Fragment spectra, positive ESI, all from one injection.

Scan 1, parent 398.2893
60.0812;19 = C3H10N+
67.0545;8 = C5H7+
69.0702;10 = C5H9+
81.0700;20 = C6H9+
84.0808;16 = C5H10N+
85.0285;72 = C4H5O2+
86.0965;23 = C5H12N+
95.0855;31 = C7H11+
107.0856;20 = C8H11+
109.1012;31 = C8H13+
121.1012;20
123.1166;8 = C9H15+
135.1167;10 = C10H15+
201.1638;10 = C15H21+
294.2421;12 = C18H32NO2+
321.2058;22 = C19H29O4+ (loss of C3H11NO)
380.2809;20 = C22H38NO4+ (loss of H2O)
398.2917;100 = C22H40NO5+ (precursor)
Best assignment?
acylcarnitine; CAR 15:2;O; C22H39NO5; [M+H]+. Elutes at 255 s.

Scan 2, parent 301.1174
70.0654;3
84.0809;6 = C5H10N+
86.0965;12
89.0598;4
120.0808;4
210.0915;4
227.0826;7 = C13H11N2O2+ (loss of C3H6O2)
227.1179;15 = C14H15N2O+ (loss of C2H2O3)
228.1019;2
238.0867;2
240.0889;6
241.0972;7 = C14H13N2O2+ (loss of C2H4O2)
255.1128;100 = C15H15N2O2+ (loss of CH2O2)
256.0963;10 = C15H14NO3+ (loss of CH3NO)
256.1173;5
257.1287;3
283.1074;11 = C16H15N2O3+ (loss of H2O)
301.1180;13 = C16H17N2O4+ (precursor)
What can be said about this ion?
Composition C16H17N2O4+; not identified further. (p = 1.00). Elutes at 196 s.

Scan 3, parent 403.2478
97.0648;50 = C6H9O+
123.0803;18 = C8H11O+
145.1011;16 = C11H13+
163.1116;26 = C11H15O+
195.1167;17 = C15H15+
197.1324;98 = C15H17+
225.1279;18 = C16H17O+
225.1635;22 = C17H21+
227.1431;21 = C16H19O+
243.1378;41 = C16H19O2+
303.2098;29 = C23H27+
321.2209;84 = C23H29O+ (loss of CH6O4)
331.2051;25 = C24H27O+ (loss of H8O4)
339.2320;31 = C23H31O2+ (loss of CH2O2 + H2O)
349.2163;94 = C24H29O2+ (loss of 3 H2O)
367.2268;100 = C24H31O3+ (loss of 2 H2O)
385.2374;52 = C24H33O4+ (loss of H2O)
403.2495;34 = C24H35O5+ (precursor)
Which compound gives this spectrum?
C24H35O5+; most likely C24H34O5 as [M+H]+. No structure assigned. Class: Steroids and steroid derivatives. (p = 0.87). Elutes at 255 s.
Structure candidates for C24H34O5 [M+H]+, most likely first: 7alpha-Hydroxy-3,12-dioxochol-4-en-24-oic Acid, CC(CCC(=O)O)C1CCC2C3C(O)CC4=CC(=O)CCC4(C)C3CC(=O)C12C (0.10) | CC12C(=O)CC3C(C(=O)CC4(C)CC(=O)CCC34C)C1CCC2CCCC(=O)O (0.04) | 3,12,15-Trioxo-5beta-cholan-24-oic Acid, CC(CCC(=O)O)C1CC(=O)C2C3CCC4CC(=O)CCC4(C)C3CC(=O)C12C (0.03) | CC(CCC(=O)O)C1CCC2C3CCC4=C(O)C(=O)CCC4(C)C3CC(=O)C12C (0.03) | other (0.80)

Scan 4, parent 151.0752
67.0546;6 = C5H7+ (loss of C4H4O2)
81.0700;4 = C6H9+ (loss of C3H2O2)
86.0964;2
88.0232;3
89.0597;5
91.0542;2 = C7H7+ (loss of C2H4O2)
93.0700;2 = C7H9+ (loss of C2H2O2)
95.0855;19 = C7H11+ (loss of C2O2)
100.0243;9
105.0033;5
105.0699;7 = C8H9+ (loss of CH2O2)
107.0856;16 = C8H11+ (loss of CO2)
109.1012;3
118.0349;4
123.0805;27 = C8H11O+ (loss of CO)
128.0192;20
146.0301;3
151.0755;100 = C9H11O2+ (precursor)
Best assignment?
Composition C9H11O2+; not identified further. (p = 0.96). Elutes at 256 s.

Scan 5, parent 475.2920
70.0655;82 = C4H8N+
72.0811;14 = C4H10N+
86.0965;2
87.0442;2
89.0598;6
120.0808;24 = C8H10N+
133.0860;3
183.1495;2
219.1495;10 = C13H19N2O+
229.1548;100 = C11H21N2O3+
230.1581;4
247.1440;3
What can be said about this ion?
Composition C25H39N4O5+; not identified further. Class: Polypeptides. (p = 1.00). Elutes at 208 s.

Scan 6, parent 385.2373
86.0965;11
97.0648;12 = C6H9O+
145.1012;10 = C11H13+
195.1168;15 = C15H15+
197.1324;100 = C15H17+
199.1481;13 = C15H19+
209.1326;9 = C16H17+
225.1279;15 = C16H17O+
225.1633;15 = C17H21+
243.1377;30 = C16H19O2+
263.1795;15 = C20H23+
303.2099;23 = C23H27+ (loss of CH6O4)
321.2210;52 = C23H29O+ (loss of CH2O2 + H2O)
331.2056;13 = C24H27O+ (loss of 3 H2O)
339.2322;14 = C23H31O2+ (loss of CH2O2)
349.2162;35 = C24H29O2+ (loss of 2 H2O)
367.2268;40 = C24H31O3+ (loss of H2O)
385.2373;13 = C24H33O4+ (precursor)
Best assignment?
The ion is best explained as C24H33O4+. May be an in-source fragment of scan 3. Elutes at 255 s.

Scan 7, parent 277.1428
81.0700;9 = C6H9+
84.0809;16
86.0965;27
93.0699;13 = C7H9+
139.0754;11 = C8H11O2+
151.0754;11 = C9H11O2+
165.0910;30 = C10H13O2+
189.0909;25 = C12H13O2+ (loss of C4H8O2)
189.1271;11 = C13H17O+ (loss of C3H4O3)
203.1065;18 = C13H15O2+ (loss of C3H6O2)
213.1274;15 = C15H17O+ (loss of CH2O2 + H2O)
215.1068;25 = C14H15O2+ (loss of C2H6O2)
217.1222;20 = C14H17O2+ (loss of C2H4O2)
231.1380;100 = C15H19O2+ (loss of CH2O2)
241.1221;35 = C16H17O2+ (loss of 2 H2O)
254.1349;14
259.1326;71 = C16H19O3+ (loss of H2O)
277.1427;28 = C16H21O4+ (precursor)
What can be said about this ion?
Formula C16H20O4 ([M+H]+), rings plus double bonds: 7. No structure assigned. Elutes at 249 s.

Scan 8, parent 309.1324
86.0965;20
189.0909;23 = C12H13O2+
195.1015;38 = C11H15O3+
197.0808;63 = C10H13O4+
199.0753;45 = C13H11O2+
203.1064;20 = C13H15O2+
217.0861;55 = C13H13O3+ (loss of C3H8O3)
227.0705;23 = C14H11O3+ (loss of C2H10O3)
231.1016;97 = C14H15O3+ (loss of C2H6O3)
241.0860;20 = C15H13O3+ (loss of CH8O3)
247.0963;22 = C14H15O4+ (loss of C2H6O2)
249.1117;18 = C14H17O4+ (loss of C2H4O2)
259.0963;79 = C15H15O4+ (loss of CH6O2)
263.1275;55 = C15H19O4+ (loss of CH2O2)
273.1119;21 = C16H17O4+ (loss of 2 H2O)
277.1066;31 = C15H17O5+ (loss of CH4O)
291.1223;100 = C16H19O5+ (loss of H2O)
309.1349;22 = C16H21O6+ (precursor)
Identity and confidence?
Formula only (level 4): C16H20O6, [M+H]+. Elutes at 267 s.

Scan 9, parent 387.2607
72.0811;6 = C4H10N+
84.0809;5 = C5H10N+
86.0965;100 = C5H12N+
89.0597;6
118.0863;5 = C5H12NO2+
132.1019;5 = C6H14NO2+
133.0860;4
180.1018;5 = C10H14NO2+
211.1442;19 = C11H19N2O2+
224.1760;10 = C12H22N3O+
228.1711;7 = C11H22N3O2+
231.1705;6 = C11H23N2O3+
256.1654;9 = C12H22N3O3+
257.1490;5 = C12H21N2O4+
270.1811;52 = C13H24N3O3+
324.2279;4
370.2334;5 = C18H32N3O5+ (loss of NH3)
387.2610;40 = C18H35N4O5+ (precursor)
Identity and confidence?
C18H35N4O5+; most likely C18H34N4O5 as [M+H]+. No structure assigned. Class: Carboxylic acids and derivatives. (p = 0.98). Elutes at 209 s.

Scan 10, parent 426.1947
89.0597;9
97.1012;8 = C7H13+
125.0961;8 = C8H13O+
126.0220;9 = C2H8NO3S+
149.0962;6 = C10H13O+
165.0911;79 = C10H13O2+
177.0909;6 = C11H13O2+
189.0909;5 = C12H13O2+
203.1067;15 = C13H15O2+
205.1224;5 = C13H17O2+
208.0638;6 = C7H14NO4S+
215.1280;100 = C11H19O4+
259.1537;7 = C13H23O5+
283.1690;12 = C19H23O2+
301.1794;18 = C19H25O3+
303.1792;5
391.2332;8
426.1927;6 = C21H32NO6S+ (precursor)
What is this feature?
Composition C21H32NO6S+; not identified further. (p = 0.90). Elutes at 231 s.

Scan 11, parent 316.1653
84.0809;9 = C5H10N+
86.0965;28 = C5H12N+
127.1230;7 = C7H15N2+
130.0652;23 = C9H8N+
134.0601;11 = C8H8NO+
146.0600;17 = C9H8NO+
155.1180;21 = C8H15N2O+
157.0762;37 = C10H9N2+
158.0602;16 = C10H8NO+
171.1129;37 = C8H15N2O2+
175.0867;32 = C10H11N2O+
183.1129;15 = C9H15N2O2+
185.0709;8 = C11H9N2O+
243.1492;14 = C15H19N2O+ (loss of C2H3NO2)
270.1599;30 = C16H20N3O+ (loss of CH2O2)
298.1545;100 = C17H20N3O2+ (loss of H2O)
299.1589;8
316.1653;34 = C17H22N3O3+ (precursor)
Identity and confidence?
C17H21N3O3, [M+H]+, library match (level 2). SMILES CC(C)CC1NC(=O)C2CC3(O)c4ccccc4NC3N2C1=O Stereochemistry is not determined. Elutes at 198 s.

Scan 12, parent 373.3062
69.0702;6 = C5H9+
81.0700;10 = C6H9+
84.0809;100 = C5H10N+
86.0965;10 = C5H12N+
93.0698;6 = C7H9+
95.0855;8 = C7H11+
107.0855;8 = C8H11+
119.0855;9 = C9H11+
121.1011;8
129.1022;80 = C6H13N2O+
130.0862;49 = C6H12NO2+
135.1168;7 = C10H15+
147.1127;32 = C6H15N2O2+
159.1169;8 = C12H15+
177.1274;7 = C12H17O+
337.2857;8 = C20H37N2O2+ (loss of 2 H2O)
355.2965;52 = C20H39N2O3+ (loss of H2O)
373.3055;38 = C20H41N2O4+ (precursor)
Identity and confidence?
C20H41N2O4+; most likely C20H40N2O4 as [M+H]+. No structure assigned. (p = 0.95). Elutes at 281 s.

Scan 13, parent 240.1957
57.0340;14 = C3H5O+
57.0704;95 = C4H9+
74.0603;16 = C3H8NO+
81.0700;10 = C6H9+
84.0809;69 = C5H10N+
85.0649;23 = C5H9O+
86.0601;6 = C4H8NO+
93.0699;5 = C7H9+
100.1121;10 = C6H14N+
107.0855;5 = C8H11+
140.1070;36 = C8H14NO+
149.1326;11 = C11H17+ (loss of C3H9NO2)
156.1384;22 = C9H18NO+ (loss of C5H8O)
166.1591;15 = C11H20N+ (loss of C3H6O2)
167.1431;41 = C11H19O+ (loss of C3H7NO)
184.1696;100 = C11H22NO+ (loss of C3H4O)
185.1730;4
240.1958;40 = C14H26NO2+ (precursor)
Annotation?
Tentative composition C14H26NO2+. (p = 0.78). Elutes at 261 s.

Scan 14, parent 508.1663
69.0702;6 = C5H9+
70.0655;8 = C4H8N+
72.0811;8 = C4H10N+
84.0809;10 = C5H10N+
86.0966;18 = C5H12N+
89.0598;13 = C4H9O2+
120.0807;8 = C8H10N+
123.1168;9 = C9H15+
126.0220;41 = C2H8NO3S+
133.0862;7
139.1116;7 = C9H15O+
149.0962;16 = C10H13O+
151.1119;6 = C10H15O+
165.0912;100 = C10H13O2+
245.0479;49 = C10H13O5S+
264.1263;17 = C11H22NO4S+
276.1261;23 = C12H22NO4S+
285.0790;10 = C13H17O5S+
What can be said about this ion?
C21H34NO9S2+; most likely C21H33NO9S2 as [M+H]+. No structure assigned. (p = 0.90). Elutes at 200 s.
Structure candidates for C21H33NO9S2 [M+H]+, most likely first: Cc1c(C)c2c(c(C)c1OS(=O)(=O)O)CCC(C)(CCCC(C)C(=O)NCCS(=O)(=O)O)O2 (in silico) (0.17) | CC(=CCc1c(C)c(OS(=O)(=O)O)c(C)c(C)c1O)CCCC(C)C(=O)NCCS(=O)(=O)O (in silico) (0.03) | other (0.80)

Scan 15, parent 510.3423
74.0603;23
81.0700;8 = C6H9+
95.0855;7 = C7H11+
102.0549;33 = C4H8NO2+
107.0855;7 = C8H11+
120.0655;100 = C4H10NO3+ (*NC(C(=O)O)C(C)O)
159.1169;8 = C12H15+
199.1481;8 = C15H19+
202.1075;11 = C9H16NO4+ (*C(C)CCC(=O)NC(C(=O)O)C(C)O)
209.1325;25 = C16H17+
213.1636;13 = C16H21+
227.1433;15 = C16H19O+
227.1788;8 = C17H23+
319.2419;30
337.2523;58
456.3108;52 = C28H42NO4+ (loss of 3 H2O)
457.3147;7
474.3220;7 = C28H44NO5+ (loss of 2 H2O)
What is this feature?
[M+H]+ of Thr-CA (C28H47NO7); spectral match. O=C(O)C(NC(=O)CCC(C)C1CCC2C3C(O)CC4CC(O)CCC4(C)C3CC(O)C12C)C(C)O. Elutes at 268 s.

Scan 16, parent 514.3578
57.0340;2
59.0496;75 = C3H7O+
81.0699;3
84.0809;6
85.0649;3
86.0965;5
89.0598;6 = C4H9O2+
95.0855;3
103.0753;15 = C5H11O2+
109.1012;2
110.0964;4
115.0753;4 = C6H11O2+
117.0910;8 = C6H13O2+
131.0703;100 = C6H11O3+
133.0858;3
175.1330;3
189.1123;5 = C9H17O4+
447.3476;4
Identity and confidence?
C24H52NO10+; most likely C24H48O10 as [M+NH4]+. No structure assigned. (p = 0.92). Elutes at 276 s.
Structure candidates for C24H48O10 [M+NH4]+, most likely first: CC(O)COC(C)COC(C)COC(C)C(=O)OC(C)COC(C)COC(C)COC(C)CO (0.06) | CC(O)COC(C)COC(C)COC(C)COC(C)COC(C)COC(C)COC(C)C(=O)O (in silico) (0.05) | CC(O)COC(C)COC(C)COC(C)COC(C)COC(C)COC(C)COCCC(=O)O (0.04) | other (0.85)

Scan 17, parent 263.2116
57.0340;2
69.0702;5 = C5H9+
74.0603;3 = C3H8NO+
84.0809;2
86.0602;14 = C4H8NO+
86.0966;62 = C5H12N+
122.0965;6 = C8H12N+
134.0963;2
142.1228;43 = C8H16NO+
190.1591;22 = C13H20N+ (loss of C3H7NO)
207.1861;2
263.2117;100 = C16H27N2O+ (precursor)
Which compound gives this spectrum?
Composition C16H27N2O+; not identified further. (p = 0.97). Elutes at 202 s.

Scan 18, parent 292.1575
69.0702;38 = C5H9+
81.0701;19 = C6H9+
83.0857;11 = C6H11+
84.0810;18 = C5H10N+
86.0966;26 = C5H12N+
93.0700;16 = C7H9+
95.0856;19 = C7H11+
97.0648;19 = C6H9O+
107.0856;21 = C8H11+
109.1012;10 = C8H13+
111.0806;8 = C7H11O+
135.1169;71 = C10H15+
143.0890;22 = C8H15S+
153.1275;100 = C10H17O+
171.1380;24 = C10H19O2+
222.1092;7
275.1309;41 = C13H23O4S+ (loss of NH3)
292.1568;8 = C13H26NO4S+ (precursor)
What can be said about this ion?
C13H26NO4S+; most likely C13H25NO4S as [M+H]+. No structure assigned. Class: Carboxylic acids and derivatives. (p = 0.96). Elutes at 236 s.
Structure candidates for C13H25NO4S [M+H]+, most likely first: CCCCCCCC(CC(=O)O)SCC(N)C(=O)O (in silico) (0.17) | other (0.83)

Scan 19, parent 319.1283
70.0655;19 = C4H8N+
72.0811;4 = C4H10N+
84.0809;7 = C5H10N+
86.0966;12 = C5H12N+
89.0599;7 = C4H9O2+
214.0865;4 = C13H12NO2+
227.0825;5 = C13H11N2O2+ (loss of C3H8O3)
227.1178;10 = C14H15N2O+ (loss of C2H4O4)
228.1022;6 = C14H14NO2+ (loss of C2H5NO3)
240.0886;5
241.0974;16 = C14H13N2O2+ (loss of C2H6O3)
255.1128;100 = C15H15N2O2+ (loss of CH2O2 + H2O)
256.0962;48 = C15H14NO3+ (loss of CH5NO2)
257.1283;4 = C15H17N2O2+ (loss of CH2O3)
283.1075;30 = C16H15N2O3+ (loss of 2 H2O)
284.0895;9
301.1179;41 = C16H17N2O4+ (loss of H2O)
302.1013;49 = C16H16NO5+ (loss of NH3)
Best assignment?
C16H19N2O5+; most likely C16H18N2O5 as [M+H]+. No structure assigned. (p = 0.88). Elutes at 195 s.
Structure candidates for C16H18N2O5 [M+H]+, most likely first: C=CC1=C(C)C(=O)NC1=CC1(O)NC(=O)C(CCC(=O)O)=C1C (0.16) | C=CC1=C(C)C(=O)NC1(O)C=C1NC(=O)C(CCC(=O)O)=C1C (0.15) | C=CC1=C(C)C(O)(C=C2NC(=O)C(CCC(=O)O)=C2C)NC1=O (0.12) | C=CC1=C(C)C(=CC2(O)NC(=O)C(CCC(=O)O)=C2C)NC1=O (0.12) | other (0.45)

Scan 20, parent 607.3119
73.0286;5 = C3H5O2+
80.0545;2
87.0441;3
89.0597;12
102.0675;2
133.0859;7
148.0757;24 = C9H10NO+
157.1336;2
166.0863;100 = C9H12NO2+
167.0899;4
177.1122;3
180.1019;17 = C10H14NO2+
273.1593;7 = C16H21N2O2+
287.1383;3
291.1698;24 = C16H23N2O3+
301.1539;9 = C17H21N2O3+
303.1695;5 = C17H23N2O3+
305.1489;3
What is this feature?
Composition C33H43N4O7+; not identified further. Class: Tetrapyrroles and derivatives. (p = 0.97). Elutes at 270 s.

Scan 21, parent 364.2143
69.0702;34 = C5H9+
81.0700;55 = C6H9+
84.0809;36 = C5H10N+
85.0648;24 = C5H9O+
86.0965;43 = C5H12N+
93.0700;27 = C7H9+
95.0856;48 = C7H11+
107.0855;30 = C8H11+
109.1012;43 = C8H13+
115.0576;100 = C6H11S+
119.0855;25 = C9H11+
123.1168;31 = C9H15+
133.1012;45
165.0911;48 = C10H13O2+
189.1638;81 = C14H21+
207.1744;65 = C14H23O+
327.1986;27
346.2051;26 = C17H32NO4S+ (loss of H2O)
Identity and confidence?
C17H34NO5S+; most likely C17H33NO5S as [M+H]+. No structure assigned. (p = 0.94). Elutes at 263 s.

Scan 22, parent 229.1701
69.0702;4 = C5H9+
84.0809;10 = C5H10N+
86.0965;57 = C5H12N+
144.0809;11 = C10H10N+ (loss of C5H11N)
156.0810;16 = C11H10N+ (loss of C4H11N)
212.1436;100 = C15H18N+ (loss of NH3)
213.1470;6
229.1703;23 = C15H21N2+ (precursor)
What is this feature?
C15H21N2+; most likely C15H20N2 as [M+H]+. No structure assigned. (p = 0.82). Elutes at 225 s.

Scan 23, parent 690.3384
70.0654;31 = C4H8N+
86.0965;5 = C5H12N+
104.0529;3
116.0706;14 = C5H10NO2+
146.0634;3
203.0848;2
213.1235;100 = C10H17N2O3+
214.1269;4
217.1007;3
245.0954;6
301.1212;3
Best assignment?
Composition C30H52N5O11S+; not identified further. (p = 0.91). Elutes at 204 s.

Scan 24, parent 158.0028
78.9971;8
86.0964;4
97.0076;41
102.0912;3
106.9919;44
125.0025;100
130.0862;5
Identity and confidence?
Not annotated. Elutes at 253 s.

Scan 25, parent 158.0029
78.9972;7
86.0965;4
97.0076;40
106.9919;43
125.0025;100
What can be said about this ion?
No confident match or formula. Elutes at 215 s.

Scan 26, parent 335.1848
81.0700;22 = C6H9+
84.0809;8
86.0965;12
93.0699;24 = C7H9+
95.0855;14 = C7H11+
105.0698;8 = C8H9+
107.0855;28 = C8H11+
109.0648;9 = C7H9O+
109.1012;20 = C8H13+
123.0805;9 = C8H11O+
123.1168;17 = C9H15+
133.1011;36
139.0753;9 = C8H11O2+
151.1118;100 = C10H15O+
161.0961;48 = C11H13O+
165.0548;14 = C9H9O3+
179.1067;39 = C11H15O2+
299.1637;22 = C19H23O3+ (loss of 2 H2O)
Annotation?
Precursor ion composition C19H27O5+; no structure assigned. Elutes at 281 s.

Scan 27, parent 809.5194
81.0336;5 = C5H5O+
95.0855;4
197.1322;6 = C15H17+
199.1483;5 = C15H19+
209.1326;8 = C16H17+
223.1483;6 = C17H19+
229.1586;7 = C16H21O+
243.1379;39 = C16H19O2+
269.1534;7 = C18H21O2+
305.2256;9 = C23H29+
323.2365;19 = C23H31O+
333.2211;11 = C24H29O+
351.2320;36 = C24H31O2+
369.2426;100 = C24H33O3+
370.2461;10
387.2531;59 = C24H35O4+
388.2564;6
405.2637;15 = C24H37O5+
Best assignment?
Composition C48H73O10+; not identified further. Class: Steroids and steroid derivatives. (p = 0.99). Elutes at 279 s.

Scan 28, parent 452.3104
81.0701;8 = C6H9+
83.0605;5 = C4H7N2+
84.0809;10 = C5H10N+
86.0965;8 = C5H12N+
89.0598;7
93.0700;4 = C7H9+
95.0604;8 = C5H7N2+
95.0856;7 = C7H11+
107.0854;5 = C8H11+
109.1012;5 = C8H13+
110.0713;66 = C5H8N3+
112.0871;5 = C5H10N3+
156.0769;31 = C6H10N3O2+
351.2324;5
369.2419;4
398.3087;5
406.3067;16 = C23H40N3O3+ (loss of CH2O2)
452.3120;100 = C24H42N3O5+ (precursor)
What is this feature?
Tentative composition C24H42N3O5+. (p = 0.59). Elutes at 263 s.
Structure candidates for C24H41N3O5 [M+H]+, most likely first: O=C(O)CCCCCCCCCCCCCCCCC(=O)NC(Cc1cnc[nH]1)C(=O)O (in silico) (0.11) | other (0.89)

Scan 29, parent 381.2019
55.0547;5 = C4H7+
69.0702;5 = C5H9+
70.0654;5 = C4H8N+
83.0857;21 = C6H11+
84.0809;17 = C5H10N+
86.0965;17 = C5H12N+
89.0597;6 = C4H9O2+
111.0804;11 = C7H11O+
134.0964;100 = C9H12N+
175.0964;7 = C8H15O4+
197.1285;17 = C10H17N2O2+
272.1640;5 = C17H22NO2+
276.1951;9 = C17H26NO2+
293.2213;5 = C17H29N2O2+ (loss of C2O4)
301.1404;16 = C13H21N2O6+ (loss of C6H8)
317.1859;7 = C18H25N2O3+ (loss of CH2O2 + H2O)
335.1964;8 = C18H27N2O4+ (loss of CH2O2)
381.1991;19 = C19H29N2O6+ (precursor)
Which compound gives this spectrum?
Formula C19H28N2O6 ([M+H]+), rings plus double bonds: 7. No structure assigned. Elutes at 216 s.

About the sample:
Organism: Homo sapiens
Instrument: Q Exactive
Study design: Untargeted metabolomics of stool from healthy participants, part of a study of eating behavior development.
Method: C18 RP-UHPLC, Q Exactive, positive mode
Extract: ethanol-water (9:1)
Material: stool
Clinical group: healthy
Study: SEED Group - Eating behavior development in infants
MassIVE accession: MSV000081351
